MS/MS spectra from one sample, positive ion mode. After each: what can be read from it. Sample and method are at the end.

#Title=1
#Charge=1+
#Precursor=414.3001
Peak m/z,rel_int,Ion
76.039,1.00,C2H6NO2+
81.070,0.33,C6H9+
85.065,0.15,C5H9O+
89.060,0.26,
93.070,0.23,C7H9+
95.085,0.28,C7H11+
105.070,0.21,C8H9+
107.085,0.34,C8H11+
109.101,0.20,C8H13+
119.085,0.23,C9H11+
121.101,0.28,
133.101,0.29,
135.117,0.31,C10H15+
145.101,0.18,C11H13+
147.117,0.30,C11H15+
149.132,0.25,C11H17+
158.081,0.36,C7H12NO3+
159.117,0.23,C12H15+
161.133,0.32,C12H17+
175.148,0.31,C13H19+
177.127,0.15,C12H17O+
185.132,0.15,C14H17+
189.164,0.16,C14H21+
201.164,0.49,C15H21+
215.180,0.32,C16H23+ loss of C10H17NO3
321.257,0.41,C24H33+ loss of C2H7NO3
339.268,0.51,C24H35O+ loss of C2H5NO2
414.301,0.80,C26H40NO3+ precursor
ID: Composition C26H40NO3+; not identified further. Estimated probability 1.00. Observed at 4.3 min.

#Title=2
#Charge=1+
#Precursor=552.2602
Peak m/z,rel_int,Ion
67.055,0.03,
71.049,0.02,
73.029,0.05,C3H5O2+
79.054,0.02,
80.055,0.03,
81.070,0.03,
87.044,0.07,C4H7O2+
89.060,0.26,C4H9O2+
95.085,0.02,
98.021,0.03,
102.068,0.03,
107.085,0.02,
109.101,0.03,
133.086,0.13,
177.113,0.04,C8H17O4+
199.133,0.05,C11H19O3+
447.349,0.02,
454.293,1.00,C26H41NNaO4+ loss of H2O4S
455.296,0.10,
472.302,0.03,
ID: Likely formula C26H43NO8S ([M+Na]+, ion C26H43NNaO8S+). Estimated probability 0.92. Observed at 4.4 min.

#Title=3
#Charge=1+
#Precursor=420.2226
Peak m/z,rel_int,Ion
67.055,0.07,C5H7+
71.050,0.07,C4H7O+
79.055,0.06,C6H7+
81.070,0.12,C6H9+
85.029,0.06,C4H5O2+
89.060,0.10,C4H9O2+
91.054,0.07,C7H7+
93.070,0.16,C7H9+
95.086,0.06,C7H11+
99.080,0.05,C6H11O+
105.070,0.21,C8H9+
107.085,0.14,C8H11+
117.070,0.10,C9H9+
119.086,0.13,C9H11+
121.065,0.08,C8H9O+
121.101,0.24,
133.086,0.05,
133.101,0.05,
135.117,0.14,C10H15+
145.101,0.43,C11H13+
147.117,0.06,C11H15+
163.112,0.99,C11H15O+
181.122,0.07,C11H17O2+
193.050,0.12,C10H9O4+
223.133,0.58,C13H19O3+ loss of C6H15NO6
283.154,1.00,C15H23O5+ loss of C4H11NO4
284.157,0.06,
355.264,0.07,
ID: Likely formula C19H30O9 ([M+NH4]+, ion C19H34NO9+). Estimated probability 0.98. Observed at 4.3 min.
Chance of each structure for C19H30O9 [M+NH4]+: 0.07 CC(=O)OCC(OC(C)=O)C(OC(C)=O)C1OC(C)(C)CC(OC(C)=O)C1C; 0.03 CCC(OC(C)=O)C(C)C1OC(OC(C)=O)(C(=O)OC)CC(OC(C)=O)C1C; 0.90 none of these

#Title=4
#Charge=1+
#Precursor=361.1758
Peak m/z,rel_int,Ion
81.070,0.06,C6H9+
85.028,0.26,C4H5O2+
96.044,0.14,C5H6NO+
101.023,0.54,C4H5O3+
129.055,0.24,C6H9O3+
136.076,0.17,C8H10NO+
138.055,0.12,C7H8NO2+
147.117,0.07,C11H15+
148.076,0.13,C9H10NO+
162.091,0.07,C10H12NO+ loss of C9H13NO4
172.076,0.06,C11H10NO+ loss of C8H15NO4
174.091,0.47,C11H12NO+ loss of C8H13NO4
188.070,0.12,C11H10NO2+ loss of C8H15NO3
188.107,0.09,C12H14NO+ loss of C7H11NO4
190.086,0.14,C11H12NO2+ loss of C8H13NO3
191.081,1.00,C10H11N2O2+ loss of C9H14O3
215.118,0.16,C13H15N2O+ loss of C6H10O4
216.102,0.42,C13H14NO2+ loss of C6H11NO3
226.107,0.14,C11H16NO4+ loss of C8H9NO
231.113,0.29,C13H15N2O2+ loss of C6H10O3
232.119,0.07,
233.129,0.10,C13H17N2O2+ loss of C6H8O3
240.123,0.08,C12H18NO4+ loss of C7H7NO
255.113,0.06,C15H15N2O2+ loss of C4H10O3
269.128,0.17,C16H17N2O2+ loss of C3H8O3
297.123,0.12,C17H17N2O3+ loss of C2H8O2
343.165,0.23,C19H23N2O4+ loss of H2O
361.173,0.10,C19H25N2O5+ precursor
ID: Likely formula C19H24N2O5 ([M+H]+, ion C19H25N2O5+). Estimated probability 0.78. Observed at 4.3 min.

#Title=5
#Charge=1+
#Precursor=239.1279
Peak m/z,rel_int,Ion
59.050,0.09,C3H7O+ loss of C10H12O3
89.060,0.26,C4H9O2+ loss of C9H10O2
105.034,1.00,C7H5O+ loss of C6H14O3
106.037,0.02,
133.086,0.10,
163.075,0.84,C10H11O2+ loss of C3H8O2
164.079,0.03,
ID: Likely formula C13H18O4 ([M+H]+, ion C13H19O4+). Estimated probability 0.97. Observed at 4.2 min.
Chance of each structure for C13H18O4 [M+H]+: 0.14 2-[2-(2-methoxyethoxy)ethoxy]-1-phenylethanone, COCCOCCOCC(=O)c1ccccc1; 0.09 1-(2-hydroxypropoxy)propan-2-yl benzoate, CC(O)COCC(C)OC(=O)c1ccccc1; 0.77 none of these

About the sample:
Sample origin: Homo sapiens
Acquired on: Q Exactive
Study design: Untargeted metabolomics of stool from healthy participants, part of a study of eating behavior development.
Run details: method: C18 RP-UHPLC, Q Exactive, positive mode; clinical group: healthy; extract: ethanol-water (9:1); material: stool
Title: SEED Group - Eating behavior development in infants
Keywords: Metabolomics
Repository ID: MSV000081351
